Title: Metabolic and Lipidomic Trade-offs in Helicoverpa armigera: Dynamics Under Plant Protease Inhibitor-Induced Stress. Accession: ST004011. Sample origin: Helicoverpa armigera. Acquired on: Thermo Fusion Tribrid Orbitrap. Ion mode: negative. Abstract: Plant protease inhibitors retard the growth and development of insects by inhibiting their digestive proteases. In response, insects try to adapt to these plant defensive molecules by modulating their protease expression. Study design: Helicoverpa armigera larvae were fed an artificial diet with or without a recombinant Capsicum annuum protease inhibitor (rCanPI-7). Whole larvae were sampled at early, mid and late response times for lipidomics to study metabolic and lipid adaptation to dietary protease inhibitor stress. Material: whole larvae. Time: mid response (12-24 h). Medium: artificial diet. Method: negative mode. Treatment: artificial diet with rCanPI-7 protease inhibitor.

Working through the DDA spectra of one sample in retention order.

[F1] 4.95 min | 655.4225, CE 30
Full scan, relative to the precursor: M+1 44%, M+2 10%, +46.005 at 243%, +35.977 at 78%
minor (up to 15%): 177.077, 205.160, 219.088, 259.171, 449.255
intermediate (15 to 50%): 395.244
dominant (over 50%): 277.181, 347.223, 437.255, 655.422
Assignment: Ion formula C39H59O8-; adduct and structure open. (p = 1.00).
Peaks:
177.077: C7H13O5-
205.160: C14H21O-
219.088: C9H15O6-
259.171: C17H23O2-
277.181: C17H25O3-
347.223: C21H31O4-
395.244: C22H35O6-
437.255: C24H37O7-
449.255: C25H37O7-
655.422: precursor

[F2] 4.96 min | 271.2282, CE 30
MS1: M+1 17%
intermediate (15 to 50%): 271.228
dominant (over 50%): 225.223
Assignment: Ion formula C16H31O3-; adduct and structure open. (p = 1.00).
Peaks:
225.223: C15H29O- loss of CH2O2
271.228: precursor

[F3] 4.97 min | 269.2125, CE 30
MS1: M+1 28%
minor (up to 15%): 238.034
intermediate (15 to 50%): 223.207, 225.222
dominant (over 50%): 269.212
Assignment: Ion formula C16H29O3-; adduct and structure open. Class: Fatty Acyls. (p = 0.98).
Peaks:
223.207: C15H27O- loss of CH2O2
225.222: C15H29O- loss of CO2
269.212: precursor

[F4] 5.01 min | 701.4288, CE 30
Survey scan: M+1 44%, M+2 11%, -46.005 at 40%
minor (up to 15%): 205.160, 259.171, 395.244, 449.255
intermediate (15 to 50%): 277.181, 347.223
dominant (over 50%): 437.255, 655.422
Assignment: Ion formula C40H61O10-; adduct and structure open. (p = 0.98).
Peaks:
205.160: C14H21O-
277.181: C17H25O3-
347.223: C21H31O4-
395.244: C22H35O6-
437.255: C24H37O7-
655.422: C39H59O8- loss of CH2O2

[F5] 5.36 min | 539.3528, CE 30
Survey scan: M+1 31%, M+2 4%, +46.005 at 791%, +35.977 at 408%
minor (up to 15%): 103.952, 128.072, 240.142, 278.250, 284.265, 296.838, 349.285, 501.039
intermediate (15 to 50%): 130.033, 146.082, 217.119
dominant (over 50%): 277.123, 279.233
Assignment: Ion C29H51N2O5S-, likely [M-H]- of C29H52N2O5S; structure open. Class: Fatty Acyls. (p = 0.97).
Possible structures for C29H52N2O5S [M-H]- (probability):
CCCCCC=CCC=CCCCCCCCC(=O)SCCNC(=O)CCNC(=O)C(O)C(C)(C)CO (in silico): 0.14
CCCCCC=CCC=CCCCCCCCC(=O)OCC(C)(C)C(O)C(=O)NCCC(=O)NCCS (in silico): 0.05
other: 0.81
Peaks:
128.072: C6H10NO2-
130.033: C5H8NOS-
146.082: C6H12NO3-
217.119: C9H17N2O4-
240.142: C13H22NOS-
278.250: C18H32NO-
279.233: C18H31O2-
349.285: C21H37N2O2- loss of C8H14O3S

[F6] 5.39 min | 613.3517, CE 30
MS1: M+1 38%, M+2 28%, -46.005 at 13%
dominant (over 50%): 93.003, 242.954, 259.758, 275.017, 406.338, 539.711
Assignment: No confident match or formula.

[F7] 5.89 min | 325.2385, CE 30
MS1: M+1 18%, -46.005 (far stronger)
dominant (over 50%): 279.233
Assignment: Ion formula C19H33O4-; adduct and structure open. (p = 1.00).
Peaks:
279.233: C18H31O2- loss of CH2O2

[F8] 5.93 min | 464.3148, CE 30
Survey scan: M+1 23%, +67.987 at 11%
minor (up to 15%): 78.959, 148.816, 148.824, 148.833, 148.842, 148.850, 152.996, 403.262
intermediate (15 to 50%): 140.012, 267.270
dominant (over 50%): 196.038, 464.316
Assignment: Ion formula C23H47NO6P-; adduct and structure open. Class: Glycerophospholipids. (p = 1.00).
Peaks:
78.959: O3P-
140.012: C2H7NO4P-
152.996: C3H6O5P-
196.038: C5H11NO5P-
267.270: C18H35O- loss of C5H12NO5P
403.262: C21H40O5P- loss of C2H7NO
464.316: precursor

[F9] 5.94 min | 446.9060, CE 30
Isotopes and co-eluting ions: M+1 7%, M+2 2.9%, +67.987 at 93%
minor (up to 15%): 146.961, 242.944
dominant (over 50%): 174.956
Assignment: No confident match or formula.

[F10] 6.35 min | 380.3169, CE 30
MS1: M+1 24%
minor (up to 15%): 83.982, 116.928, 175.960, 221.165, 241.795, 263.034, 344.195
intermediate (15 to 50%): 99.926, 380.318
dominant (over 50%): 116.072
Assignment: Ion C23H42NO3-, likely [M-H]- of C23H43NO3; structure open. (p = 0.96).
Peaks:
116.072: C5H10NO2-
380.318: precursor

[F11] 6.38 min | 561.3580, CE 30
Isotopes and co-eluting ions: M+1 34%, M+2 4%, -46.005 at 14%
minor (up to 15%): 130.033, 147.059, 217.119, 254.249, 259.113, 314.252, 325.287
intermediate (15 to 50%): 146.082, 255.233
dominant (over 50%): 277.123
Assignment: Ion formula C28H53N2O7S-; adduct and structure open. (p = 0.91).
Peaks:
130.033: C5H8NOS-
146.082: C6H12NO3-
147.059: C5H11N2OS-
217.119: C9H17N2O4-
254.249: C16H32NO-
255.233: C16H31O2-
314.252: C18H36NOS-
325.287: C19H37N2O2-

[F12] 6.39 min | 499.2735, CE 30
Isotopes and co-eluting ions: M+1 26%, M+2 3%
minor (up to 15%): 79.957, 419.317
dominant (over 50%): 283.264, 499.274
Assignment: Ion formula probably C26H43O7S-. (p = 0.51).
Peaks:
283.264: C18H35O2-
499.274: precursor

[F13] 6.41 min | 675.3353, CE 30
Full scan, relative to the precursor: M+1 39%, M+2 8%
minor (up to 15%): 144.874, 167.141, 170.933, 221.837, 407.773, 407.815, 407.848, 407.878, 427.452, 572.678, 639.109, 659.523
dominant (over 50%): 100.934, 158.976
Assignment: Not annotated.

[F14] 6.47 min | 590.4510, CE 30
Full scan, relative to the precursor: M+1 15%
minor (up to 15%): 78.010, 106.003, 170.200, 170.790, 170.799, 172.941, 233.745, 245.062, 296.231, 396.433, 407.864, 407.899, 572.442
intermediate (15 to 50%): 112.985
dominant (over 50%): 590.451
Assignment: No confident match or formula.

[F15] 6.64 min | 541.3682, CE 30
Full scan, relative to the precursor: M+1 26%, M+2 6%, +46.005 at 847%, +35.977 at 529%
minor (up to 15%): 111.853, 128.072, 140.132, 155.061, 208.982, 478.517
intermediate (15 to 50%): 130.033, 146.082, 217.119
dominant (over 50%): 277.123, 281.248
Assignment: Ion C29H53N2O5S-, likely [M-H]- of C29H54N2O5S; structure open. (p = 0.94).
Peaks:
128.072: C6H10NO2-
130.033: C5H8NOS-
146.082: C6H12NO3-
155.061: C10H7N2-
217.119: C9H17N2O4-
281.248: C18H33O2-

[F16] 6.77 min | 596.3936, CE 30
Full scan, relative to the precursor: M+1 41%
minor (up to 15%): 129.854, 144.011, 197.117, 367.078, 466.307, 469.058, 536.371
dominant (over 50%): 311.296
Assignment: Lipid: LPC 20:0 (C28H58NO7P, [M+HCOO]-).
Peaks:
311.296: C20H39O2-
466.307: C26H45NO4P- loss of C3H14O5
536.371: C27H55NO7P- loss of C2H4O2

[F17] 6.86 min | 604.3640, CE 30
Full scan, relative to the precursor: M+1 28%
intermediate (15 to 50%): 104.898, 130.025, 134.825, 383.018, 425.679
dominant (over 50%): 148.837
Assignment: Unassigned.

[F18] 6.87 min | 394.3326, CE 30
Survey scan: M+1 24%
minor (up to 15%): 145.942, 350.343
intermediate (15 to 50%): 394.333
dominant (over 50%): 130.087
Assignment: Ion C24H44NO3-, likely [M-H]- of C24H45NO3; structure open. (p = 0.98).
Peaks:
130.087: C6H12NO2-
350.343: C23H44NO- loss of CO2
394.333: precursor

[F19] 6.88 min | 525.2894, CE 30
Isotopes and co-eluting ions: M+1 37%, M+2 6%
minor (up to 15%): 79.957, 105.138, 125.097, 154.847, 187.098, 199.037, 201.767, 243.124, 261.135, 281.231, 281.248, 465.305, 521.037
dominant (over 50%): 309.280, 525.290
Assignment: Formula C28H46O7S ([M-H]-), rings plus double bonds: 6. No structure assigned.
Peaks:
125.097: C8H13O-
187.098: C9H15O4-
243.124: C12H19O5-
261.135: C12H21O6-
281.231: C18H33S-
281.248: C18H33O2-
309.280: C20H37O2-
525.290: precursor

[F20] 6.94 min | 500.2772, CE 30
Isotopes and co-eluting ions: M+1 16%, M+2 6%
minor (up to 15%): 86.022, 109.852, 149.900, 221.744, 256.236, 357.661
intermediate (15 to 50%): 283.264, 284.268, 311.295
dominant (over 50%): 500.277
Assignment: Unknown.
